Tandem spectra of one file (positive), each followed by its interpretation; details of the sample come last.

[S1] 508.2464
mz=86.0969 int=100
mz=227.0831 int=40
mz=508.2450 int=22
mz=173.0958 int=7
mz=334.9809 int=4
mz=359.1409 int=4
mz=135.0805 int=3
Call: No confident match or formula. tR 378 s.

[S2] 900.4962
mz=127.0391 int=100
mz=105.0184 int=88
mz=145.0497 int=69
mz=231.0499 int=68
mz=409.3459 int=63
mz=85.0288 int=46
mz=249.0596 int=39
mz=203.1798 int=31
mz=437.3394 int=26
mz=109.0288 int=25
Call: Ion C45H74NO17+, likely [M+NH4]+ of C45H70O17; structure open. Confidence 0.97. tR 360 s.
Assigned peaks: m/z 437.3394 C30H45O2+; m/z 409.3459 C29H45O+; m/z 249.0596 C9H13O8+; m/z 231.0499 C9H11O7+; m/z 203.1798 C15H23+; m/z 145.0497 C6H9O4+; m/z 127.0391 C6H7O3+; m/z 109.0288 C6H5O2+; m/z 105.0184 C3H5O4+; m/z 85.0288 C4H5O2+

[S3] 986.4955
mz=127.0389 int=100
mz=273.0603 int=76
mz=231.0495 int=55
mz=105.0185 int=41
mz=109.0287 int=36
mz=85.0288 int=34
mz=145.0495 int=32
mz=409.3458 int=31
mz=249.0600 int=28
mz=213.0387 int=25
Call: Ion C48H76NO20+, likely [M+NH4]+ of C48H72O20; structure open. Likely class: Prenol lipids. Confidence 0.99. tR 375 s.
Assigned peaks: m/z 409.3458 C29H45O+; m/z 273.0603 C11H13O8+; m/z 249.0600 C9H13O8+; m/z 231.0495 C9H11O7+; m/z 213.0387 C9H9O6+; m/z 145.0495 C6H9O4+; m/z 127.0389 C6H7O3+; m/z 109.0287 C6H5O2+; m/z 105.0185 C3H5O4+; m/z 85.0288 C4H5O2+

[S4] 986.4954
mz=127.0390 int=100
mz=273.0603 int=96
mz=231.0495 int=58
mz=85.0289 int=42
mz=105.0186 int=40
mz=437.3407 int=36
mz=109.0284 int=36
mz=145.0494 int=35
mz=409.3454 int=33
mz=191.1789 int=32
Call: Ion C48H76NO20+, likely [M+NH4]+ of C48H72O20; structure open. Likely class: Prenol lipids. Confidence 0.98. tR 384 s.
Assigned peaks: m/z 437.3407 C30H45O2+; m/z 409.3454 C29H45O+; m/z 273.0603 C11H13O8+; m/z 231.0495 C9H11O7+; m/z 191.1789 C14H23+; m/z 145.0494 C6H9O4+; m/z 127.0390 C6H7O3+; m/z 109.0284 C6H5O2+; m/z 105.0186 C3H5O4+; m/z 85.0289 C4H5O2+

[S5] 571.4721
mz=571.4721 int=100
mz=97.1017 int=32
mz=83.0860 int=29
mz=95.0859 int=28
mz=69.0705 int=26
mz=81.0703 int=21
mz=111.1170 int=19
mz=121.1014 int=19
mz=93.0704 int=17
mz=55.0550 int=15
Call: Ion formula C37H63O4+; adduct and structure open. Likely class: Glycerolipids. Confidence 0.99. tR 373 s.
Assigned peaks: m/z 571.4721 C37H63O4+ precursor; m/z 121.1014 C9H13+; m/z 111.1170 C8H15+; m/z 97.1017 C7H13+; m/z 95.0859 C7H11+; m/z 93.0704 C7H9+; m/z 83.0860 C6H11+; m/z 81.0703 C6H9+; m/z 69.0705 C5H9+; m/z 55.0550 C4H7+

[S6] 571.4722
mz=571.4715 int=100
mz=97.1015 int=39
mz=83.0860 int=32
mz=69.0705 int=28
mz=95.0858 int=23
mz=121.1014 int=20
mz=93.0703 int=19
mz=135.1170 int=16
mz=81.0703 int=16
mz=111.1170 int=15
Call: Ion formula C37H63O4+; adduct and structure open. Likely class: Glycerolipids. Confidence 0.99. tR 382 s.
Assigned peaks: m/z 571.4715 C37H63O4+ precursor; m/z 135.1170 C10H15+; m/z 121.1014 C9H13+; m/z 111.1170 C8H15+; m/z 97.1015 C7H13+; m/z 95.0858 C7H11+; m/z 93.0703 C7H9+; m/z 83.0860 C6H11+; m/z 81.0703 C6H9+; m/z 69.0705 C5H9+

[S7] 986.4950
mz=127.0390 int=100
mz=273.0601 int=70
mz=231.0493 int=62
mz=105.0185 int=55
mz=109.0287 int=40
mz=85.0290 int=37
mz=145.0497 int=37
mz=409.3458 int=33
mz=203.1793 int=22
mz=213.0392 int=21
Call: Ion C48H76NO20+, likely [M+NH4]+ of C48H72O20; structure open. Likely class: Prenol lipids. Confidence 0.98. tR 373 s.
Assigned peaks: m/z 409.3458 C29H45O+; m/z 273.0601 C11H13O8+; m/z 231.0493 C9H11O7+; m/z 213.0392 C9H9O6+; m/z 203.1793 C15H23+; m/z 145.0497 C6H9O4+; m/z 127.0390 C6H7O3+; m/z 109.0287 C6H5O2+; m/z 105.0185 C3H5O4+; m/z 85.0290 C4H5O2+

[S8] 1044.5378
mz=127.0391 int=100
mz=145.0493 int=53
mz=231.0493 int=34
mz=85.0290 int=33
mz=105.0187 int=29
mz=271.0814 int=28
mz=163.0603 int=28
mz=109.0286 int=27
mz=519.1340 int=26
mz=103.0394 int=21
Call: Ion C51H82NO21+, likely [M+NH4]+ of C51H78O21; structure open. Confidence 0.98. tR 379 s.
Assigned peaks: m/z 519.1340 C21H27O15+; m/z 271.0814 C12H15O7+; m/z 231.0493 C9H11O7+; m/z 163.0603 C6H11O5+; m/z 145.0493 C6H9O4+; m/z 127.0391 C6H7O3+; m/z 109.0286 C6H5O2+; m/z 105.0187 C3H5O4+; m/z 103.0394 C4H7O3+; m/z 85.0290 C4H5O2+

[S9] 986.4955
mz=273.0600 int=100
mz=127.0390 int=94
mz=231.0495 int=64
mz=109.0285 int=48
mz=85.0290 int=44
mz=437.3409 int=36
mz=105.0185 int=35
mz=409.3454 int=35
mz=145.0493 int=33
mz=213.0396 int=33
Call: Ion C48H76NO20+, likely [M+NH4]+ of C48H72O20; structure open. Likely class: Prenol lipids. Confidence 0.98. tR 383 s.
Assigned peaks: m/z 437.3409 C30H45O2+; m/z 409.3454 C29H45O+; m/z 273.0600 C11H13O8+; m/z 231.0495 C9H11O7+; m/z 213.0396 C9H9O6+; m/z 145.0493 C6H9O4+; m/z 127.0390 C6H7O3+; m/z 109.0285 C6H5O2+; m/z 105.0185 C3H5O4+; m/z 85.0290 C4H5O2+

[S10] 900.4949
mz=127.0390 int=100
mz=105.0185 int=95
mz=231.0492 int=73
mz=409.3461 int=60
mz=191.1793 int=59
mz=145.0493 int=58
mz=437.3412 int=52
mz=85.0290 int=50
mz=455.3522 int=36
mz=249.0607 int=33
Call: Ion C45H74NO17+, likely [M+NH4]+ of C45H70O17; structure open. Confidence 0.96. tR 374 s.
Assigned peaks: m/z 455.3522 C30H47O3+; m/z 437.3412 C30H45O2+; m/z 409.3461 C29H45O+; m/z 249.0607 C9H13O8+; m/z 231.0492 C9H11O7+; m/z 191.1793 C14H23+; m/z 145.0493 C6H9O4+; m/z 127.0390 C6H7O3+; m/z 105.0185 C3H5O4+; m/z 85.0290 C4H5O2+

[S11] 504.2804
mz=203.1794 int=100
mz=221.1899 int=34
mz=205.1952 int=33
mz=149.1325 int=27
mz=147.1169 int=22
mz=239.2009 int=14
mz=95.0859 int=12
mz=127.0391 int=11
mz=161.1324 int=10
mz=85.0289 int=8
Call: Ion C24H42NO10+, likely [M+NH4]+ of C24H38O10; structure open. Likely class: Prenol lipids. Confidence 0.96. tR 366 s.
Assigned peaks: m/z 239.2009 C15H27O2+; m/z 221.1899 C15H25O+; m/z 205.1952 C15H25+; m/z 203.1794 C15H23+; m/z 161.1324 C12H17+; m/z 149.1325 C11H17+; m/z 147.1169 C11H15+; m/z 127.0391 C6H7O3+; m/z 95.0859 C7H11+; m/z 85.0289 C4H5O2+

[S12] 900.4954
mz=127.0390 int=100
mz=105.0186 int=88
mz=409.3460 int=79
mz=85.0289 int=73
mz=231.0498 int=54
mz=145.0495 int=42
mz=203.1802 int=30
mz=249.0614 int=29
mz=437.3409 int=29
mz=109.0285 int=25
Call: Ion C45H74NO17+, likely [M+NH4]+ of C45H70O17; structure open. Confidence 0.97. tR 375 s.
Assigned peaks: m/z 437.3409 C30H45O2+; m/z 409.3460 C29H45O+; m/z 249.0614 C9H13O8+; m/z 231.0498 C9H11O7+; m/z 203.1802 C15H23+; m/z 145.0495 C6H9O4+; m/z 127.0390 C6H7O3+; m/z 109.0285 C6H5O2+; m/z 105.0186 C3H5O4+; m/z 85.0289 C4H5O2+

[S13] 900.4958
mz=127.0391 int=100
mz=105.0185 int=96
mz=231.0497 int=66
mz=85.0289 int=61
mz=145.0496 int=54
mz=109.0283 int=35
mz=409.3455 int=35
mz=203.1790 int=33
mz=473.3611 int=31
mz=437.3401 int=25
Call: Ion C45H74NO17+, likely [M+NH4]+ of C45H70O17; structure open. Confidence 0.97. tR 363 s.
Assigned peaks: m/z 473.3611 C30H49O4+; m/z 437.3401 C30H45O2+; m/z 409.3455 C29H45O+; m/z 231.0497 C9H11O7+; m/z 203.1790 C15H23+; m/z 145.0496 C6H9O4+; m/z 127.0391 C6H7O3+; m/z 109.0283 C6H5O2+; m/z 105.0185 C3H5O4+; m/z 85.0289 C4H5O2+

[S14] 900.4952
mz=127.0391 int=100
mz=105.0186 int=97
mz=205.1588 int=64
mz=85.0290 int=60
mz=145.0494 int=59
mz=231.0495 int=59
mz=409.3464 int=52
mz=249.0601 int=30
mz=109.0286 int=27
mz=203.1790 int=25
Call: Ion C45H74NO17+, likely [M+NH4]+ of C45H70O17; structure open. Confidence 0.97. tR 366 s.
Assigned peaks: m/z 409.3464 C29H45O+; m/z 249.0601 C9H13O8+; m/z 231.0495 C9H11O7+; m/z 205.1588 C14H21O+; m/z 203.1790 C15H23+; m/z 145.0494 C6H9O4+; m/z 127.0391 C6H7O3+; m/z 109.0286 C6H5O2+; m/z 105.0186 C3H5O4+; m/z 85.0290 C4H5O2+

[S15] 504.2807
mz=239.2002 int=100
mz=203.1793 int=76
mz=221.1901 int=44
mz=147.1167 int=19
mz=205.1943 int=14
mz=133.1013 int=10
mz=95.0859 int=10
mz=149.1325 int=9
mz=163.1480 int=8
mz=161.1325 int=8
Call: Ion C24H42NO10+, likely [M+NH4]+ of C24H38O10; structure open. Confidence 0.99. tR 369 s.
Assigned peaks: m/z 239.2002 C15H27O2+; m/z 221.1901 C15H25O+; m/z 205.1943 C15H25+; m/z 203.1793 C15H23+; m/z 163.1480 C12H19+; m/z 161.1325 C12H17+; m/z 149.1325 C11H17+; m/z 147.1167 C11H15+; m/z 133.1013 C10H13+; m/z 95.0859 C7H11+

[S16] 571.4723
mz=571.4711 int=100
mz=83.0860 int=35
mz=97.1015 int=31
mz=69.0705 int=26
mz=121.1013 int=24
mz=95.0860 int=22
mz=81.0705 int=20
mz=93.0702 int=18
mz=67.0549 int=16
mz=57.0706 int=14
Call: Ion formula C37H63O4+; adduct and structure open. Likely class: Glycerolipids. Confidence 0.99. tR 386 s.
Assigned peaks: m/z 571.4711 C37H63O4+ precursor; m/z 121.1013 C9H13+; m/z 97.1015 C7H13+; m/z 95.0860 C7H11+; m/z 93.0702 C7H9+; m/z 83.0860 C6H11+; m/z 81.0705 C6H9+; m/z 69.0705 C5H9+; m/z 67.0549 C5H7+; m/z 57.0706 C4H9+

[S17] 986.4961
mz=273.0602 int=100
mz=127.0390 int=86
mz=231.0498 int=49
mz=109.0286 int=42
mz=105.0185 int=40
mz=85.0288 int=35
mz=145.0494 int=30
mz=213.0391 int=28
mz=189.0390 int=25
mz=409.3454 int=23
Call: Ion C48H76NO20+, likely [M+NH4]+ of C48H72O20; structure open. Likely class: Prenol lipids. Confidence 0.99. tR 364 s.
Assigned peaks: m/z 409.3454 C29H45O+; m/z 273.0602 C11H13O8+; m/z 231.0498 C9H11O7+; m/z 213.0391 C9H9O6+; m/z 189.0390 C7H9O6+; m/z 145.0494 C6H9O4+; m/z 127.0390 C6H7O3+; m/z 109.0286 C6H5O2+; m/z 105.0185 C3H5O4+; m/z 85.0288 C4H5O2+

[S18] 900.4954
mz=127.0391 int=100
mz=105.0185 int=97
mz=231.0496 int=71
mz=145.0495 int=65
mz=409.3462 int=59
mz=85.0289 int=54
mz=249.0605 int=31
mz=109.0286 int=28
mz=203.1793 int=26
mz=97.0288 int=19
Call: Ion C45H74NO17+, likely [M+NH4]+ of C45H70O17; structure open. Confidence 0.98. tR 361 s.
Assigned peaks: m/z 409.3462 C29H45O+; m/z 249.0605 C9H13O8+; m/z 231.0496 C9H11O7+; m/z 203.1793 C15H23+; m/z 145.0495 C6H9O4+; m/z 127.0391 C6H7O3+; m/z 109.0286 C6H5O2+; m/z 105.0185 C3H5O4+; m/z 97.0288 C5H5O2+; m/z 85.0289 C4H5O2+

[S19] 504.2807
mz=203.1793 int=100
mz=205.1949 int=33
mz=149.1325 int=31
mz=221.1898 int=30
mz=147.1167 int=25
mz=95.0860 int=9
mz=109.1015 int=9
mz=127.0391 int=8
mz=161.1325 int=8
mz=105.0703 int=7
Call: Ion C24H42NO10+, likely [M+NH4]+ of C24H38O10; structure open. Likely class: Prenol lipids. Confidence 0.96. tR 364 s.
Assigned peaks: m/z 221.1898 C15H25O+; m/z 205.1949 C15H25+; m/z 203.1793 C15H23+; m/z 161.1325 C12H17+; m/z 149.1325 C11H17+; m/z 147.1167 C11H15+; m/z 127.0391 C6H7O3+; m/z 109.1015 C8H13+; m/z 105.0703 C8H9+; m/z 95.0860 C7H11+

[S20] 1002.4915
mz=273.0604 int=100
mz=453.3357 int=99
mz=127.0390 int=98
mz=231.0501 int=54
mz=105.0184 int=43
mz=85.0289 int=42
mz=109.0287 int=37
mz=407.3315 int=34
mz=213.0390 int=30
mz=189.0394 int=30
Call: Ion C48H76NO21+, likely [M+NH4]+ of C48H72O21; structure open. Confidence 0.98. tR 356 s.
Assigned peaks: m/z 453.3357 C30H45O3+; m/z 407.3315 C29H43O+; m/z 273.0604 C11H13O8+; m/z 231.0501 C9H11O7+; m/z 213.0390 C9H9O6+; m/z 189.0394 C7H9O6+; m/z 127.0390 C6H7O3+; m/z 109.0287 C6H5O2+; m/z 105.0184 C3H5O4+; m/z 85.0289 C4H5O2+

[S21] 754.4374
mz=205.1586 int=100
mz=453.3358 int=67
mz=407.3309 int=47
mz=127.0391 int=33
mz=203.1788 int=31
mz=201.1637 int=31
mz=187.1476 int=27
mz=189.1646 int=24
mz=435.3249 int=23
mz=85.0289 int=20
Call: Ion C39H64NO13+, likely [M+NH4]+ of C39H60O13; structure open. Likely class: Prenol lipids. Confidence 0.99. tR 367 s.
Assigned peaks: m/z 453.3358 C30H45O3+; m/z 435.3249 C30H43O2+; m/z 407.3309 C29H43O+; m/z 205.1586 C14H21O+; m/z 203.1788 C15H23+; m/z 201.1637 C15H21+; m/z 189.1646 C14H21+; m/z 187.1476 C14H19+; m/z 127.0391 C6H7O3+; m/z 85.0289 C4H5O2+

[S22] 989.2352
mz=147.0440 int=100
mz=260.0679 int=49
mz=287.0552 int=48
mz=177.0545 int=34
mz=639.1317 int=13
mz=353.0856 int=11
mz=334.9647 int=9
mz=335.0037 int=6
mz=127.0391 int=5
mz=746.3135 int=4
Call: Unknown. tR 364 s.

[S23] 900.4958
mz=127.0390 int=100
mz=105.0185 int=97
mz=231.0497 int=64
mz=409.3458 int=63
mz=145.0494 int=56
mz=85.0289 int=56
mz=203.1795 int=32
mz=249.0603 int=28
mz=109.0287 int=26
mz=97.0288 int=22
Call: Ion C45H74NO17+, likely [M+NH4]+ of C45H70O17; structure open. Confidence 0.98. tR 361 s.
Assigned peaks: m/z 409.3458 C29H45O+; m/z 249.0603 C9H13O8+; m/z 231.0497 C9H11O7+; m/z 203.1795 C15H23+; m/z 145.0494 C6H9O4+; m/z 127.0390 C6H7O3+; m/z 109.0287 C6H5O2+; m/z 105.0185 C3H5O4+; m/z 97.0288 C5H5O2+; m/z 85.0289 C4H5O2+

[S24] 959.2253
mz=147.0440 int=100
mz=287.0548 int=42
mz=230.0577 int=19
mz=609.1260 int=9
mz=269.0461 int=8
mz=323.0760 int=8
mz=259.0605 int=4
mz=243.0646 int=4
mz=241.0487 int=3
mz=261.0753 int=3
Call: Unassigned. tR 363 s.

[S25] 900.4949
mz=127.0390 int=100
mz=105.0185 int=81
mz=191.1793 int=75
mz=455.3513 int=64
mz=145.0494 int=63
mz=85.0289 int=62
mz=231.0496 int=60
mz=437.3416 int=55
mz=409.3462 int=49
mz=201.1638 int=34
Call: Ion C45H74NO17+, likely [M+NH4]+ of C45H70O17; structure open. Confidence 0.96. tR 380 s.
Assigned peaks: m/z 455.3513 C30H47O3+; m/z 437.3416 C30H45O2+; m/z 409.3462 C29H45O+; m/z 231.0496 C9H11O7+; m/z 201.1638 C15H21+; m/z 191.1793 C14H23+; m/z 145.0494 C6H9O4+; m/z 127.0390 C6H7O3+; m/z 105.0185 C3H5O4+; m/z 85.0289 C4H5O2+

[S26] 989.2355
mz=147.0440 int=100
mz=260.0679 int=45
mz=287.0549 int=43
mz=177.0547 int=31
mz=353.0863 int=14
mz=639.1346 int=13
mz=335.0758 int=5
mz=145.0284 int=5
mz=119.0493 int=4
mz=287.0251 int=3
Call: No confident match or formula. tR 363 s.

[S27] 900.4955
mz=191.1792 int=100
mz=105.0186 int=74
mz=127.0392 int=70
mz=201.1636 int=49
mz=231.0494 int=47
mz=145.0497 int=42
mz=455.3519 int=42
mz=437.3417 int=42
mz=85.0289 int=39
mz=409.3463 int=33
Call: Ion C45H74NO17+, likely [M+NH4]+ of C45H70O17; structure open. Confidence 0.94. tR 376 s.
Assigned peaks: m/z 455.3519 C30H47O3+; m/z 437.3417 C30H45O2+; m/z 409.3463 C29H45O+; m/z 231.0494 C9H11O7+; m/z 201.1636 C15H21+; m/z 191.1792 C14H23+; m/z 145.0497 C6H9O4+; m/z 127.0392 C6H7O3+; m/z 105.0186 C3H5O4+; m/z 85.0289 C4H5O2+

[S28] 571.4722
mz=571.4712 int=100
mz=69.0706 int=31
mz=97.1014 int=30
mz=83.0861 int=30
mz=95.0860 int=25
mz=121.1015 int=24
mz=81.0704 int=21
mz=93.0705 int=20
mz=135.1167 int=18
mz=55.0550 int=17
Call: Ion formula C37H63O4+; adduct and structure open. Likely class: Glycerolipids. Confidence 0.99. tR 380 s.
Assigned peaks: m/z 571.4712 C37H63O4+ precursor; m/z 135.1167 C10H15+; m/z 121.1015 C9H13+; m/z 97.1014 C7H13+; m/z 95.0860 C7H11+; m/z 93.0705 C7H9+; m/z 83.0861 C6H11+; m/z 81.0704 C6H9+; m/z 69.0706 C5H9+; m/z 55.0550 C4H7+

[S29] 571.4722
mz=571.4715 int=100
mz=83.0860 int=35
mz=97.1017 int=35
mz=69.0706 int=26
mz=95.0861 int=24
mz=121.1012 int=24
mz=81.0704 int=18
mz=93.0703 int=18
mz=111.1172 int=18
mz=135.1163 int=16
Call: Ion formula C37H63O4+; adduct and structure open. Likely class: Glycerolipids. Confidence 0.99. tR 385 s.
Assigned peaks: m/z 571.4715 C37H63O4+ precursor; m/z 135.1163 C10H15+; m/z 121.1012 C9H13+; m/z 111.1172 C8H15+; m/z 97.1017 C7H13+; m/z 95.0861 C7H11+; m/z 93.0703 C7H9+; m/z 83.0860 C6H11+; m/z 81.0704 C6H9+; m/z 69.0706 C5H9+

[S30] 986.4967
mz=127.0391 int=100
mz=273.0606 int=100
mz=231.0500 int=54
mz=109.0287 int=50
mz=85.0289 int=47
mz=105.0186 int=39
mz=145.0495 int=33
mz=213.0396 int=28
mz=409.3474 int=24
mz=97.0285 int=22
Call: Ion C48H76NO20+, likely [M+NH4]+ of C48H72O20; structure open. Likely class: Prenol lipids. Confidence 0.99. tR 363 s.
Assigned peaks: m/z 409.3474 C29H45O+; m/z 273.0606 C11H13O8+; m/z 231.0500 C9H11O7+; m/z 213.0396 C9H9O6+; m/z 145.0495 C6H9O4+; m/z 127.0391 C6H7O3+; m/z 109.0287 C6H5O2+; m/z 105.0186 C3H5O4+; m/z 97.0285 C5H5O2+; m/z 85.0289 C4H5O2+

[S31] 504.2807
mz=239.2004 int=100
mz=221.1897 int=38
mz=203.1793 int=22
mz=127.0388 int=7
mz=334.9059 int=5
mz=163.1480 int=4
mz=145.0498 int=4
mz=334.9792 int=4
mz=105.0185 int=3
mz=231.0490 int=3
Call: Ion C24H42NO10+, likely [M+NH4]+ of C24H38O10; structure open. Confidence 0.97. tR 369 s.
Assigned peaks: m/z 239.2004 C15H27O2+; m/z 221.1897 C15H25O+; m/z 203.1793 C15H23+; m/z 163.1480 C12H19+; m/z 127.0388 C6H7O3+

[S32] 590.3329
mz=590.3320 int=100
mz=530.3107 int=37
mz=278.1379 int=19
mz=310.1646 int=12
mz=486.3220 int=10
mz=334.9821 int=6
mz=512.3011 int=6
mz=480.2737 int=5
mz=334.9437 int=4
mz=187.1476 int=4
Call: Ion formula C32H48NO9+; adduct and structure open. Confidence 0.94. tR 358 s.
Assigned peaks: m/z 590.3320 C32H48NO9+ precursor; m/z 530.3107 C30H44NO7+ loss of C2H4O2; m/z 512.3011 C30H42NO6+ loss of C2H6O3; m/z 486.3220 C29H44NO5+; m/z 480.2737 C29H38NO5+; m/z 310.1646 C16H24NO5+; m/z 278.1379 C15H20NO4+; m/z 187.1476 C14H19+

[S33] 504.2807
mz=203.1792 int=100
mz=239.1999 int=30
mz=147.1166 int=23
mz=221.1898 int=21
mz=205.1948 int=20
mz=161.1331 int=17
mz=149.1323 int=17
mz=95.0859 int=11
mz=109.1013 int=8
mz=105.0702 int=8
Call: Ion C24H42NO10+, likely [M+NH4]+ of C24H38O10; structure open. Confidence 0.95. tR 370 s.
Assigned peaks: m/z 239.1999 C15H27O2+; m/z 221.1898 C15H25O+; m/z 205.1948 C15H25+; m/z 203.1792 C15H23+; m/z 161.1331 C12H17+; m/z 149.1323 C11H17+; m/z 147.1166 C11H15+; m/z 109.1013 C8H13+; m/z 105.0702 C8H9+; m/z 95.0859 C7H11+

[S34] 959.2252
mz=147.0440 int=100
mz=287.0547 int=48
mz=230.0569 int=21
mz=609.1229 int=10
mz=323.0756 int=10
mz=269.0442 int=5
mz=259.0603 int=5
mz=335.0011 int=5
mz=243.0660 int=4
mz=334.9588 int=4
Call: Not annotated. tR 362 s.

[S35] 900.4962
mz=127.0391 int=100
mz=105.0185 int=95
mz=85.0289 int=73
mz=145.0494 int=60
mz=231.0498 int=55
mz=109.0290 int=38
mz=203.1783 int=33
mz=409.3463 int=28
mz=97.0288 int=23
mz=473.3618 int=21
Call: Ion C45H74NO17+, likely [M+NH4]+ of C45H70O17; structure open. Confidence 0.97. tR 363 s.
Assigned peaks: m/z 473.3618 C30H49O4+; m/z 409.3463 C29H45O+; m/z 231.0498 C9H11O7+; m/z 145.0494 C6H9O4+; m/z 127.0391 C6H7O3+; m/z 109.0290 C6H5O2+; m/z 105.0185 C3H5O4+; m/z 97.0288 C5H5O2+; m/z 85.0289 C4H5O2+

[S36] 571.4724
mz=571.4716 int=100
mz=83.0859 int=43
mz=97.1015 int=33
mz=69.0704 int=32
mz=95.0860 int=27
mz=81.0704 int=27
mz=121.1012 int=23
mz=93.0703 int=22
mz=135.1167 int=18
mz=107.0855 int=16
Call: Ion formula C37H63O4+; adduct and structure open. Likely class: Glycerolipids. Confidence 0.99. tR 372 s.
Assigned peaks: m/z 571.4716 C37H63O4+ precursor; m/z 135.1167 C10H15+; m/z 121.1012 C9H13+; m/z 107.0855 C8H11+; m/z 97.1015 C7H13+; m/z 95.0860 C7H11+; m/z 93.0703 C7H9+; m/z 83.0859 C6H11+; m/z 81.0704 C6H9+; m/z 69.0704 C5H9+

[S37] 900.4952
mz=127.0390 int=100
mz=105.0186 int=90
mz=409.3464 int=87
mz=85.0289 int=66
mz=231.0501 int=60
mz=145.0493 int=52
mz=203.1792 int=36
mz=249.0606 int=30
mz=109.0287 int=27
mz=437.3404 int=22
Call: Ion C45H74NO17+, likely [M+NH4]+ of C45H70O17; structure open. Confidence 0.98. tR 375 s.
Assigned peaks: m/z 437.3404 C30H45O2+; m/z 409.3464 C29H45O+; m/z 249.0606 C9H13O8+; m/z 231.0501 C9H11O7+; m/z 203.1792 C15H23+; m/z 145.0493 C6H9O4+; m/z 127.0390 C6H7O3+; m/z 109.0287 C6H5O2+; m/z 105.0186 C3H5O4+; m/z 85.0289 C4H5O2+

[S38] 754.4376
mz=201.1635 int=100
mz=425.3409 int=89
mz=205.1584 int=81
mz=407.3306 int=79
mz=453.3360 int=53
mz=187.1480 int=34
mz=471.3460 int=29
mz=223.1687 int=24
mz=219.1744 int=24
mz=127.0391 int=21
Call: Ion C39H64NO13+, likely [M+NH4]+ of C39H60O13; structure open. Likely class: Prenol lipids. Confidence 0.99. tR 372 s.
Assigned peaks: m/z 471.3460 C30H47O4+; m/z 453.3360 C30H45O3+; m/z 425.3409 C29H45O2+; m/z 407.3306 C29H43O+; m/z 223.1687 C14H23O2+; m/z 219.1744 C15H23O+; m/z 205.1584 C14H21O+; m/z 201.1635 C15H21+; m/z 187.1480 C14H19+; m/z 127.0391 C6H7O3+

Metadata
Species: Salvia verticillata
Mass spectrometer: Orbitrap Fusion
Study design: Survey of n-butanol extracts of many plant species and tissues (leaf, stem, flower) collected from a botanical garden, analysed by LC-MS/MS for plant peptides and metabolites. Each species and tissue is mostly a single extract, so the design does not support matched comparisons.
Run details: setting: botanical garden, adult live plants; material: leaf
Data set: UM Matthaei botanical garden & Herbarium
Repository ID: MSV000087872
